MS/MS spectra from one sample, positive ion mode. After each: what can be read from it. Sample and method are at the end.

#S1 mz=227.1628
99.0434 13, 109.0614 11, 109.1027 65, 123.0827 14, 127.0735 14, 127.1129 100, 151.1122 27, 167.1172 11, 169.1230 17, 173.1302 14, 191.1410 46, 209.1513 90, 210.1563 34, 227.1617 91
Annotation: Ion formula C13H23O3+; adduct and structure open. Estimated probability 1.00. Elutes at 2.9 min.
Annotated peaks: 227.1617: C13H23O3+ precursor | 209.1513: C13H21O2+ | 191.1410: C13H19O+ | 169.1230: C10H17O2+ | 151.1122: C10H15O+ | 127.1129: C8H15O+ | 127.0735: C7H11O2+ | 109.1027: C8H13+ | 99.0434: C5H7O2+

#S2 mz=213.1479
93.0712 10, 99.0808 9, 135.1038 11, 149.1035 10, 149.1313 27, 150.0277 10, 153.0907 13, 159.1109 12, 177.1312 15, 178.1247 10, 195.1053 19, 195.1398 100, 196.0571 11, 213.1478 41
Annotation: Ion formula C12H21O3+; adduct and structure open. Estimated probability 1.00. Elutes at 4.2 min.
Annotated peaks: 213.1478: C12H21O3+ precursor | 195.1398: C12H19O2+ | 153.0907: C9H13O2+ | 149.1313: C11H17+ | 99.0808: C6H11O+ | 93.0712: C7H9+

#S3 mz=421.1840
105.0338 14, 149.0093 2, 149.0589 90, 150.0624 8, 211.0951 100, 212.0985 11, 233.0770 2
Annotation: Ion formula C22H29O8+; adduct and structure open. Estimated probability 1.00. Elutes at 3.3 min.
Annotated peaks: 211.0951: C11H15O4+ | 149.0589: C9H9O2+ | 105.0338: C7H5O+

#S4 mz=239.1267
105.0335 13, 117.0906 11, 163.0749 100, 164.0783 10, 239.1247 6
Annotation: Ion C13H19O4+, likely [M+H]+ of C13H18O4; structure open. Estimated probability 1.00. Elutes at 4.1 min.
Structure candidates for C13H18O4 [M+H]+, most likely first: 1-(2-hydroxypropoxy)propan-2-yl benzoate, CC(O)COCC(C)OC(=O)c1ccccc1 30% | 3-(3-hydroxypropoxy)propyl benzoate, O=C(OCCCOCCCO)c1ccccc1 12% | 2-(2-hydroxypropoxy)propyl benzoate, CC(O)COC(C)COC(=O)c1ccccc1 6% | 1-(1-hydroxypropan-2-yloxy)propan-2-yl benzoate, CC(CO)OCC(C)OC(=O)c1ccccc1 6% | 2-(1-hydroxypropan-2-yloxy)propyl benzoate, CC(CO)OC(C)COC(=O)c1ccccc1 3% | none of these 43%
Annotated peaks: 163.0749: C10H11O2+ | 117.0906: C6H13O2+ | 105.0335: C7H5O+

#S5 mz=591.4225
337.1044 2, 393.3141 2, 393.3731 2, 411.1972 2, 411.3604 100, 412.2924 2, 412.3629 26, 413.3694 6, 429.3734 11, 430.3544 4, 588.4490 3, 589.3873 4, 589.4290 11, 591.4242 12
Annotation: Ion C35H59O7+, likely [M+H]+ of C35H58O7; structure open. Estimated probability 0.91. Elutes at 7.2 min.
Structure candidates for C35H58O7 [M+H]+, most likely first: CCC(CCC(C)C1CCC2C3C(=O)C=C4CC(OC5OC(CO)C(O)C(O)C5O)CCC4(C)C3CCC12C)C(C)C 47% | none of these 53%
Annotated peaks: 591.4242: C35H59O7+ precursor | 429.3734: C29H49O2+ | 411.3604: C29H47O+

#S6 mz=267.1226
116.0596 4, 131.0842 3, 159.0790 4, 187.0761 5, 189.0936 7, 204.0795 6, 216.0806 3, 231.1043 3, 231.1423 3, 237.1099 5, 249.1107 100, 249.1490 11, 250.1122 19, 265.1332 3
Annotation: Ion C14H19O5+, likely [M+H]+ of C14H18O5; structure open. Estimated probability 0.93. Elutes at 2.9 min.
Annotated peaks: 249.1107: C14H17O4+ | 237.1099: C13H17O4+ | 187.0761: C12H11O2+ | 159.0790: C11H11O+

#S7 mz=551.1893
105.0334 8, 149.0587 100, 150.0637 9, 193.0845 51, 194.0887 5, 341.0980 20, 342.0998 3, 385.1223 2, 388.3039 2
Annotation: Ion C30H31O10+, likely [M+H]+ of C30H30O10; structure open. Class: Benzene and substituted derivatives. Estimated probability 0.98. Elutes at 6.0 min.
Structure candidates for C30H30O10 [M+H]+, most likely first: O=C(OCCOCCOC(=O)c1ccccc1C(=O)OCCOCCOC(=O)c1ccccc1)c1ccccc1 (in silico) 22% | none of these 78%
Annotated peaks: 341.0980: C19H17O6+ | 193.0845: C11H13O3+ | 149.0587: C9H9O2+ | 105.0334: C7H5O+

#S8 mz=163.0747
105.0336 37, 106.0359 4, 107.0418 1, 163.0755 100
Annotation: Ion formula C10H11O2+; adduct and structure open. May be an in-source fragment. Estimated probability 1.00. Elutes at 5.9 min.
Annotated peaks: 163.0755: C10H11O2+ precursor | 105.0336: C7H5O+

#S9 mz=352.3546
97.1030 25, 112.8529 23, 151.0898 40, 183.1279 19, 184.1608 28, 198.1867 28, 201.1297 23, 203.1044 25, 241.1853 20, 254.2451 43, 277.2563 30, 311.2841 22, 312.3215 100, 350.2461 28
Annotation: Not annotated. Elutes at 8.3 min.

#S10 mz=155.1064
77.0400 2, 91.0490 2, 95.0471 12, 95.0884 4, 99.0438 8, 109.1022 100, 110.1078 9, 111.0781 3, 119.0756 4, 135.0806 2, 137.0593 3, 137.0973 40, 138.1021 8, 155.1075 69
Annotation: Ion C9H15O2+, likely [M+H]+ of C9H14O2; structure open. Estimated probability 0.97. Elutes at 4.3 min.
Structure candidates for C9H14O2 [M+H]+, most likely first: 2-nonen-4-olide, CCCCCC1C=CC(=O)O1 43% | 2-butan-2-yl-2,3-dihydropyran-6-one, CCC(C)C1CC=CC(=O)O1 5% | 2-butyl-3-methyl-2H-furan-5-one, CCCCC1OC(=O)C=C1C 3% | none of these 49%
Annotated peaks: 155.1075: C9H15O2+ precursor | 137.0973: C9H13O+ | 109.1022: C8H13+ | 99.0438: C5H7O2+

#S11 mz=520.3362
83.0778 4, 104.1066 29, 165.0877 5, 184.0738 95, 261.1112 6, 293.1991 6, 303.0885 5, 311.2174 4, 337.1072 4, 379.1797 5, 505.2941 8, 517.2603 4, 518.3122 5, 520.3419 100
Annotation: LPC 18:2, C26H50NO7P, [M+H]+; lysophosphatidylcholine by its class-specific fragments. Elutes at 5.6 min.
Annotated peaks: 520.3419: C26H51NO7P+ precursor | 104.1066: C5H14NO+

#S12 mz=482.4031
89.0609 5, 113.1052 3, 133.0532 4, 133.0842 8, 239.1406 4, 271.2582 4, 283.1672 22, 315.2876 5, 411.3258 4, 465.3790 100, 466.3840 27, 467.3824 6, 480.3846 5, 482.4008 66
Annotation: Ion formula C25H56NO7+; adduct and structure open. Another ion of the same compound would help confirm this. Estimated probability 0.94. Elutes at 6.7 min.
Annotated peaks: 482.4008: C25H56NO7+ precursor | 465.3790: C25H53O7+

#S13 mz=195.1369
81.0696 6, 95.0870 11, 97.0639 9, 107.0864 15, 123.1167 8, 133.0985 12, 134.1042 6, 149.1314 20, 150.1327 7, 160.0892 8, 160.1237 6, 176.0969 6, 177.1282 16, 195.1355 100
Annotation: Ion formula C12H19O2+; adduct and structure open. Estimated probability 1.00. Elutes at 4.1 min.
Structure candidates for C12H18O2 [M+H]+, most likely first: Sedanolide, CCCCC1OC(=O)C2=CCCCC21 24% | 3-butyl-3a,4,7,7a-tetrahydro-3H-2-benzofuran-1-one, CCCCC1OC(=O)C2CC=CCC12 10% | 3-butyl-5,6,7,7a-tetrahydro-3H-2-benzofuran-1-one, CCCCC1OC(=O)C2CCCC=C12 9% | CCCCC1OC(=O)C2CCC=CC12 (in silico) 3% | none of these 54%
Annotated peaks: 177.1282: C12H17O+ | 149.1314: C11H17+ | 123.1167: C9H15+ | 107.0864: C8H11+ | 97.0639: C6H9O+ | 95.0870: C7H11+ | 81.0696: C6H9+

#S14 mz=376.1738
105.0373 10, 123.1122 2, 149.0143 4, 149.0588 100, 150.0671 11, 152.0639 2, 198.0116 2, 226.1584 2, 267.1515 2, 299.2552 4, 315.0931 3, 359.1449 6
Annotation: [M+NH4]+ of C20H22O6: Triethylene glycol dibenzoate, O=C(OCCOCCOCCOC(=O)c1ccccc1)c1ccccc1. Estimated probability 0.93. Elutes at 5.5 min.
Structure candidates for C20H22O6 [M+NH4]+, most likely first: Triethylene glycol dibenzoate, O=C(OCCOCCOCCOC(=O)c1ccccc1)c1ccccc1 93% | none of these 7%
Annotated peaks: 359.1449: C20H23O6+ | 149.0588: C9H9O2+

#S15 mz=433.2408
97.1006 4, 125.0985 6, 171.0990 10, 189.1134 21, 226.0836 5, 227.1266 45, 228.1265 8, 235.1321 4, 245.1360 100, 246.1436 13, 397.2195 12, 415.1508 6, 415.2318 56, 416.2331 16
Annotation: Best ion formula, uncertain: C21H37O9+. Elutes at 4.3 min.
Annotated peaks: 415.2318: C21H35O8+ | 397.2195: C21H33O7+ | 245.1360: C12H21O5+ | 235.1321: C14H19O3+ | 227.1266: C12H19O4+ | 189.1134: C9H17O4+

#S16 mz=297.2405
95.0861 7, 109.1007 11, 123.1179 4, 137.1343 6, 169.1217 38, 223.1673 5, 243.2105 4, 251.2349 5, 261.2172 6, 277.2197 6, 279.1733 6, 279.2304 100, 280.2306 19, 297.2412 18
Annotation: Ion formula C18H33O3+; adduct and structure open. Estimated probability 1.00. Elutes at 6.3 min.
Annotated peaks: 297.2412: C18H33O3+ precursor | 279.2304: C18H31O2+ | 251.2349: C17H31O+ | 243.2105: C18H27+ | 223.1673: C14H23O2+ | 169.1217: C10H17O2+ | 137.1343: C10H17+ | 109.1007: C8H13+ | 95.0861: C7H11+

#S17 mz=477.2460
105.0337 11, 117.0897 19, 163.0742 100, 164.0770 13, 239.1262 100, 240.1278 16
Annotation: Ion formula C26H37O8+; adduct and structure open. Estimated probability 0.99. Elutes at 4.1 min.
Annotated peaks: 239.1262: C13H19O4+ | 163.0742: C10H11O2+ | 117.0897: C6H13O2+ | 105.0337: C7H5O+

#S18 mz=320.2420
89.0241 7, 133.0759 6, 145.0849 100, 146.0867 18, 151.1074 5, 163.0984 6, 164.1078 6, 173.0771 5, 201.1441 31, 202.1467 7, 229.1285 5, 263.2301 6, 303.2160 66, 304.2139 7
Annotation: Ion formula C16H34NO5+; adduct and structure open. Another ion of the same compound would help confirm this. Estimated probability 0.91. Elutes at 6.7 min.
Annotated peaks: 304.2139: C15H30NO5+ | 303.2160: C16H31O5+ | 164.1078: C10H14NO+ | 145.0849: C7H13O3+ | 89.0241: C3H5O3+

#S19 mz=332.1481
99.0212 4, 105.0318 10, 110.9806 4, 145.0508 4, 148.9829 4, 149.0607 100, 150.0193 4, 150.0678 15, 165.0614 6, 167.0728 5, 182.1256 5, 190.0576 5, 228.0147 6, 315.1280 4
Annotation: [M+NH4]+ of C18H18O5: Diethylene glycol dibenzoate, O=C(OCCOCCOC(=O)c1ccccc1)c1ccccc1. Class: Benzene and substituted derivatives. Estimated probability 0.92. Elutes at 2.0 min.
Structure candidates for C18H18O5 [M+NH4]+, most likely first: Diethylene glycol dibenzoate, O=C(OCCOCCOC(=O)c1ccccc1)c1ccccc1 92% | none of these 8%
Annotated peaks: 150.0193: C7H4NO3+ | 149.0607: C9H9O2+ | 105.0318: C7H5O+ benzoyl

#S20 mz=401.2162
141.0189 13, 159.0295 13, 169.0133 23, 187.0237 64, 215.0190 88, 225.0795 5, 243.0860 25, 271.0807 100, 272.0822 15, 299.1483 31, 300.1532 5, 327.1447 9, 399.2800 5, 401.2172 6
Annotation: Ion C20H33O8+, likely [M+H]+ of C20H32O8; structure open. Estimated probability 0.98. Elutes at 6.3 min.
Annotated peaks: 401.2172: C20H33O8+ precursor | 327.1447: C16H23O7+ | 299.1483: C15H23O6+ | 271.0807: C12H15O7+ | 243.0860: C11H15O6+ | 215.0190: C8H7O7+ | 187.0237: C7H7O6+ | 169.0133: C7H5O5+ | 159.0295: C6H7O5+ | 141.0189: C6H5O4+

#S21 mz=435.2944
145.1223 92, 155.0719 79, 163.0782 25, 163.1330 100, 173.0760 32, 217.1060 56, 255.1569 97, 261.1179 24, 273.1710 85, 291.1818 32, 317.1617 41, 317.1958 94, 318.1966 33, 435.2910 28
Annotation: Tentative: Bis[2-(2-butoxyethoxy)ethyl] hexandioate (C22H42O8, [M+H]+), CCCCOCCOCCOC(=O)CCCCC(=O)OCCOCCOCCCC, or a close isomer. Elutes at 6.0 min.
Annotated peaks: 435.2910: C22H43O8+ precursor | 317.1958: C16H29O6+ | 273.1710: C14H25O5+ | 217.1060: C10H17O5+ | 163.1330: C8H19O3+ | 155.0719: C8H11O3+ | 145.1223: C8H17O2+

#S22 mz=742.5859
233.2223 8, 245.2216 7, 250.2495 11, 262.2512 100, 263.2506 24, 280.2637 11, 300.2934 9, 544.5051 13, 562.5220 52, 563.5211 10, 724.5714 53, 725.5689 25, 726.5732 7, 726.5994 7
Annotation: Ion C42H80NO9+, likely [M+H]+ of C42H79NO9; structure open. Class: Sphingolipids. Estimated probability 0.97. Elutes at 8.9 min.
Annotated peaks: 724.5714: C42H78NO8+ | 563.5211: C40H67O+ | 562.5220: C36H68NO3+ | 544.5051: C36H66NO2+ | 280.2637: C18H34NO+ | 262.2512: C18H32N+

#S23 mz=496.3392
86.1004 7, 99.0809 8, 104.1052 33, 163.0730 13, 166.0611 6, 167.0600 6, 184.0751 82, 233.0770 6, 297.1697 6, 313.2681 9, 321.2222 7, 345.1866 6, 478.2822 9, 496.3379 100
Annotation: Ion formula C24H51NO7P+; adduct and structure open. Class: Glycerophospholipids. Estimated probability 0.99. Elutes at 5.8 min.
Annotated peaks: 496.3379: C24H51NO7P+ precursor | 321.2222: C16H34O4P+ | 233.0770: C6H18O7P+ | 166.0611: C5H13NO3P+ | 104.1052: C5H14NO+ | 99.0809: C6H11O+

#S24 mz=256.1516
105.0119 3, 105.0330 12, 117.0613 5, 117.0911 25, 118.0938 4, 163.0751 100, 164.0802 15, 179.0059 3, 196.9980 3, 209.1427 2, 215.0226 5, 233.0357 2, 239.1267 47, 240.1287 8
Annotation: Ion C13H22NO4+, likely [M+NH4]+ of C13H18O4; structure open. Estimated probability 0.97. Elutes at 4.1 min.
Annotated peaks: 239.1267: C13H19O4+ | 163.0751: C10H11O2+ | 117.0911: C6H13O2+ | 105.0330: C7H5O+

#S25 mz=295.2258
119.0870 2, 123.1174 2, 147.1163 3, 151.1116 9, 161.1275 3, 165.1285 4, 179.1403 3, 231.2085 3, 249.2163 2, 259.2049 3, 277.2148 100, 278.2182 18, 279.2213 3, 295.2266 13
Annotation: Tentative: FA 18:3;O (C18H30O3, [M+H]+). Elutes at 6.1 min.
Annotated peaks: 295.2266: C18H31O3+ precursor | 277.2148: C18H29O2+ | 259.2049: C18H27O+ | 231.2085: C17H27+ | 165.1285: C11H17O+ | 151.1116: C10H15O+

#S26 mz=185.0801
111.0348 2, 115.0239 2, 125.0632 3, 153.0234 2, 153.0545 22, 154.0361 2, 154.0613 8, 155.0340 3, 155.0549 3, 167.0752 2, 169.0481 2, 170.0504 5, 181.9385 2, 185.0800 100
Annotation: Ion C9H13O4+, likely [M+H]+ of C9H12O4; structure open. Estimated probability 0.90. Elutes at 2.1 min.
Structure candidates for C9H12O4 [M+H]+, most likely first: 3,4,5-Trimethoxyphenol, COc1cc(O)cc(OC)c1OC 10% | 2,4,5-trimethoxyphenol, COc1cc(OC)c(OC)cc1O 6% | 2,4,6-Trimethoxyphenol, COc1cc(OC)c(O)c(OC)c1 4% | none of these 80%
Annotated peaks: 185.0800: C9H13O4+ precursor | 169.0481: C8H9O4+ | 155.0340: C7H7O4+ | 153.0545: C8H9O3+

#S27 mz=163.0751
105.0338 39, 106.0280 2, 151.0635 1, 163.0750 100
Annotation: Ion formula C10H11O2+; adduct and structure open. May be an in-source fragment. Estimated probability 0.95. Elutes at 4.0 min.
Annotated peaks: 163.0750: C10H11O2+ precursor | 105.0338: C7H5O+

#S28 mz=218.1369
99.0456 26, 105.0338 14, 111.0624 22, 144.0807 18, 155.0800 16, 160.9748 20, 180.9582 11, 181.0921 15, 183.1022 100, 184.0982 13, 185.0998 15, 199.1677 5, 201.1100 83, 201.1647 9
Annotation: Ion formula C10H20NO4+; adduct and structure open. Estimated probability 0.97. Elutes at 1.9 min.
Annotated peaks: 201.1100: C10H17O4+ | 184.0982: C9H14NO3+ | 183.1022: C10H15O3+ | 105.0338: C7H5O+ | 99.0456: C5H7O2+

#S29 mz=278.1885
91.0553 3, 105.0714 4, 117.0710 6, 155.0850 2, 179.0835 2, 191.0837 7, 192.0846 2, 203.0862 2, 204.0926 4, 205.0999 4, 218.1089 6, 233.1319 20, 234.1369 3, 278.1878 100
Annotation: Ion formula C20H24N+; adduct and structure open. Estimated probability 1.00. Elutes at 4.1 min.
Annotated peaks: 278.1878: C20H24N+ precursor | 233.1319: C18H17+ | 205.0999: C16H13+ | 191.0837: C15H11+ | 179.0835: C14H11+ | 155.0850: C12H11+ | 117.0710: C9H9+ | 105.0714: C8H9+ | 91.0553: C7H7+

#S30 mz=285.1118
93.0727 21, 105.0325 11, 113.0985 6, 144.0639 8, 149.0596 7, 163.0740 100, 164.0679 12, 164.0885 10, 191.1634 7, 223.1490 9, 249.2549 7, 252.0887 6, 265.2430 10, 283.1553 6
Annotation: Ion C17H17O4+, likely [M+H]+ of C17H16O4; structure open. Estimated probability 0.94. Elutes at 5.8 min.
Structure candidates for C17H16O4 [M+H]+, most likely first: CC(COC(=O)c1ccccc1)OC(=O)c1ccccc1 46% | 3-benzoyloxypropyl benzoate, O=C(OCCCOC(=O)c1ccccc1)c1ccccc1 6% | none of these 48%
Annotated peaks: 163.0740: C10H11O2+ | 149.0596: C9H9O2+ | 105.0325: C7H5O+

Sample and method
Source given for the study: environmental samples
Acquired on: maXis
Study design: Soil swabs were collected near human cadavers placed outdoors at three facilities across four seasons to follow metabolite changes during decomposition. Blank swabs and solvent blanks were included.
Setting: temperate forest facility
Material: soil swab near human cadaver
Method: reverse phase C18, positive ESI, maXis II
Treatment: cadaver decomposition
Project: Postmortem interval prediction using metabolomics - Soil samples during body decomposition
Accession: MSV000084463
